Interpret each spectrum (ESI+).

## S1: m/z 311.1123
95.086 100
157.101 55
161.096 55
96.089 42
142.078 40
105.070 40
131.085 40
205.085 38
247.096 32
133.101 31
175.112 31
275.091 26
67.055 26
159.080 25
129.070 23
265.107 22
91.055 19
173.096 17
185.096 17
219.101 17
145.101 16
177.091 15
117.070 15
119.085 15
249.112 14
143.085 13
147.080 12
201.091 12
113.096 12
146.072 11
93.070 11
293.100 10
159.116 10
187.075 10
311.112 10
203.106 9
C15H19O7+; most likely C15H18O7 as [M+H]+. No structure assigned. (p = 0.95). CE 27.5.
Fragment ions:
311.112: C15H19O7+ (precursor)
265.107: C14H17O5+ (loss of CH2O2)
249.112: C14H17O4+ (loss of CH2O3)
247.096: C14H15O4+ (loss of CH2O2 + H2O)
219.101: C13H15O3+ (loss of C2H4O4)
205.085: C12H13O3+ (loss of C3H6O4)
203.106: C13H15O2+ (loss of C2H4O5)
201.091: C13H13O2+ (loss of C2H6O5)
187.075: C12H11O2+ (loss of C3H8O5)
185.096: C13H13O+ (loss of C2H6O6)
177.091: C11H13O2+ (loss of C4H6O5)
175.112: C12H15O+ (loss of C3H4O6)
173.096: C12H13O+ (loss of C3H6O6)
161.096: C11H13O+ (loss of C4H6O6)
159.116: C12H15+ (loss of C3H4O7)
159.080: C11H11O+ (loss of C4H8O6)
157.101: C12H13+ (loss of C3H6O7)
147.080: C10H11O+ (loss of C5H8O6)
146.072: C10H10O+•
145.101: C11H13+ (loss of C4H6O7)
143.085: C11H11+ (loss of C4H8O7)
142.078: C11H10+•
133.101: C10H13+ (loss of C5H6O7)
131.085: C10H11+ (loss of C5H8O7)
129.070: C10H9+ (loss of C5H10O7)
119.085: C9H11+ (loss of C6H8O7)
117.070: C9H9+ (loss of C6H10O7)
113.096: C7H13O+ (loss of C8H6O6)
105.070: C8H9+
95.086: C7H11+
93.070: C7H9+
91.055: C7H7+
67.055: C5H7+

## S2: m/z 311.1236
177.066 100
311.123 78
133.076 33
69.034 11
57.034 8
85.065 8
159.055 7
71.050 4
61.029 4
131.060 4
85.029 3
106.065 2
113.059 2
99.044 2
C14H19N2O6+; most likely C14H18N2O6 as [M+H]+. No structure assigned. Likely class: Benzimidazoles. (p = 0.95). CE 27.5.
Fragment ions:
311.123: C14H19N2O6+ (precursor)
177.066: C9H9N2O2+ (loss of C5H10O4)
159.055: C9H7N2O+ (loss of C5H12O5)
133.076: C8H9N2+ (loss of C6H10O6)
85.065: C5H9O+
69.034: C4H5O+
57.034: C3H5O+

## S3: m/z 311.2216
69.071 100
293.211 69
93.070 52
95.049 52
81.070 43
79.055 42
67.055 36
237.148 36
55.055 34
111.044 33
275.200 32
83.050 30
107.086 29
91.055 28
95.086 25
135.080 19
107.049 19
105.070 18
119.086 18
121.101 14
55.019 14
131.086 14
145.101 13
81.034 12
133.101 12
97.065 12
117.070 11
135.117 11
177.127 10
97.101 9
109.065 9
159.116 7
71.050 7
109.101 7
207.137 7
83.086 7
Ion formula C18H31O4+; adduct and structure open. (p = 1.00). CE 27.5.
Fragment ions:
293.211: C18H29O3+ (loss of H2O)
275.200: C18H27O2+ (loss of 2 H2O)
237.148: C14H21O3+ (loss of C4H10O)
207.137: C13H19O2+ (loss of C5H12O2)
177.127: C12H17O+ (loss of C6H14O3)
159.116: C12H15+ (loss of C6H16O4)
145.101: C11H13+ (loss of C7H18O4)
135.117: C10H15+ (loss of C8H16O4)
135.080: C9H11O+ (loss of C9H20O3)
133.101: C10H13+ (loss of C8H18O4)
131.086: C10H11+ (loss of C8H20O4)
121.101: C9H13+ (loss of C9H18O4)
119.086: C9H11+ (loss of C9H20O4)
117.070: C9H9+ (loss of C9H22O4)
111.044: C6H7O2+
109.101: C8H13+
109.065: C7H9O+
107.086: C8H11+
107.049: C7H7O+
105.070: C8H9+
97.101: C7H13+
97.065: C6H9O+
95.086: C7H11+
95.049: C6H7O+
93.070: C7H9+
91.055: C7H7+
83.086: C6H11+
83.050: C5H7O+
81.070: C6H9+
81.034: C5H5O+
79.055: C6H7+
71.050: C4H7O+
69.071: C5H9+
67.055: C5H7+
55.055: C4H7+
55.019: C3H3O+

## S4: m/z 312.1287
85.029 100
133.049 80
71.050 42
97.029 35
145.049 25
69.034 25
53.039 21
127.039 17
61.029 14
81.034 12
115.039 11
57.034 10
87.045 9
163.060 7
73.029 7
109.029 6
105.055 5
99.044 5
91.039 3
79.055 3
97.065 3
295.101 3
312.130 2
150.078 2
C11H22NO9+; most likely C11H18O9 as [M+NH4]+. No structure assigned. Likely class: Organooxygen compounds. (p = 0.98). CE 27.5.
Fragment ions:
312.130: C11H22NO9+ (precursor)
163.060: C6H11O5+ (loss of C5H11NO4)
145.049: C6H9O4+ (loss of C5H13NO5)
133.049: C5H9O4+ (loss of C6H13NO5)
127.039: C6H7O3+ (loss of C5H15NO6)
115.039: C5H7O3+ (loss of C6H15NO6)
109.029: C6H5O2+
105.055: C4H9O3+
99.044: C5H7O2+
97.029: C5H5O2+
87.045: C4H7O2+
85.029: C4H5O2+
81.034: C5H5O+
73.029: C3H5O2+
71.050: C4H7O+
69.034: C4H5O+
61.029: C2H5O2+
57.034: C3H5O+
53.039: C4H5+

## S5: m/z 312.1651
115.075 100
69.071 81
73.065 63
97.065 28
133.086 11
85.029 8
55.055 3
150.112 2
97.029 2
C12H26NO8+; most likely C12H22O8 as [M+NH4]+. No structure assigned. (p = 0.98). CE 27.5.
Fragment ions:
133.086: C6H13O3+ (loss of C6H13NO5)
115.075: C6H11O2+ (loss of C6H15NO6)
97.065: C6H9O+
85.029: C4H5O2+
73.065: C4H9O+
69.071: C5H9+

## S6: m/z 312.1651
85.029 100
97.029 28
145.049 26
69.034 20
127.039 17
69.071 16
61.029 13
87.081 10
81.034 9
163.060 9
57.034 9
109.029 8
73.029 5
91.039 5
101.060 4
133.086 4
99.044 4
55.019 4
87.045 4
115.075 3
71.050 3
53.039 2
C12H26NO8+; most likely C12H22O8 as [M+NH4]+. No structure assigned. (p = 0.96). CE 27.5.
Fragment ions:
163.060: C6H11O5+ (loss of C6H15NO3)
145.049: C6H9O4+ (loss of C6H17NO4)
133.086: C6H13O3+ (loss of C6H13NO5)
127.039: C6H7O3+ (loss of C6H19NO5)
109.029: C6H5O2+
101.060: C5H9O2+
99.044: C5H7O2+
97.029: C5H5O2+
91.039: C3H7O3+
87.081: C5H11O+
85.029: C4H5O2+
81.034: C5H5O+
73.029: C3H5O2+
69.071: C5H9+
69.034: C4H5O+
61.029: C2H5O2+
57.034: C3H5O+

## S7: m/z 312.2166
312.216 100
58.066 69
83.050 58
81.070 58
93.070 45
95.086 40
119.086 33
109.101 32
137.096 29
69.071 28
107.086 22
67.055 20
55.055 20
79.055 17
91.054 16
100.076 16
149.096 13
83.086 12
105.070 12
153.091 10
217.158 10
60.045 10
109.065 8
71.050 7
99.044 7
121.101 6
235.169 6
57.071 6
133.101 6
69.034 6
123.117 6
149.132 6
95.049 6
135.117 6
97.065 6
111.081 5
Ion formula C17H30NO4+; adduct and structure open. (p = 1.00). CE 27.5.
Fragment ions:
312.216: C17H30NO4+ (precursor)
217.158: C15H21O+ (loss of C2H9NO3)
153.091: C9H13O2+ (loss of C8H17NO2)
149.132: C11H17+ (loss of C6H13NO4)
149.096: C10H13O+ (loss of C7H17NO3)
137.096: C9H13O+ (loss of C8H17NO3)
135.117: C10H15+ (loss of C7H15NO4)
133.101: C10H13+ (loss of C7H17NO4)
123.117: C9H15+ (loss of C8H15NO4)
121.101: C9H13+ (loss of C8H17NO4)
119.086: C9H11+ (loss of C8H19NO4)
111.081: C7H11O+
109.101: C8H13+
109.065: C7H9O+
107.086: C8H11+
105.070: C8H9+
99.044: C5H7O2+
97.065: C6H9O+
95.086: C7H11+
95.049: C6H7O+
93.070: C7H9+
91.054: C7H7+
83.086: C6H11+
83.050: C5H7O+
81.070: C6H9+
79.055: C6H7+
71.050: C4H7O+
69.071: C5H9+
69.034: C4H5O+
67.055: C5H7+
57.071: C4H9+
55.055: C4H7+

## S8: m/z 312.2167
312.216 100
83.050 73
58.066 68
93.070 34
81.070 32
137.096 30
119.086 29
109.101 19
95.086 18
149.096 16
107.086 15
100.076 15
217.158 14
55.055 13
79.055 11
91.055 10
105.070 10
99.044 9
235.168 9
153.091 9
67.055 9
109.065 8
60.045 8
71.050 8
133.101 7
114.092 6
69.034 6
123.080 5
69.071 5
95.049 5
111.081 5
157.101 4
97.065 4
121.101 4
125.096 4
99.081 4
Ion formula C17H30NO4+; adduct and structure open. (p = 1.00). CE 27.5.
Fragment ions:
312.216: C17H30NO4+ (precursor)
217.158: C15H21O+ (loss of C2H9NO3)
157.101: C12H13+ (loss of C5H17NO4)
153.091: C9H13O2+ (loss of C8H17NO2)
149.096: C10H13O+ (loss of C7H17NO3)
137.096: C9H13O+ (loss of C8H17NO3)
133.101: C10H13+ (loss of C7H17NO4)
125.096: C8H13O+ (loss of C9H17NO3)
123.080: C8H11O+ (loss of C9H19NO3)
121.101: C9H13+ (loss of C8H17NO4)
119.086: C9H11+ (loss of C8H19NO4)
111.081: C7H11O+
109.101: C8H13+
109.065: C7H9O+
107.086: C8H11+
105.070: C8H9+
99.081: C6H11O+
99.044: C5H7O2+
97.065: C6H9O+
95.086: C7H11+
95.049: C6H7O+
93.070: C7H9+
91.055: C7H7+
83.050: C5H7O+
81.070: C6H9+
79.055: C6H7+
71.050: C4H7O+
69.071: C5H9+
69.034: C4H5O+
67.055: C5H7+
55.055: C4H7+

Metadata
Organism listed for the study: Illicium henryi
MS platform: Q Exactive
Project: Reference metabolome of Illicium henryi, several tissues, redundant spectra removed
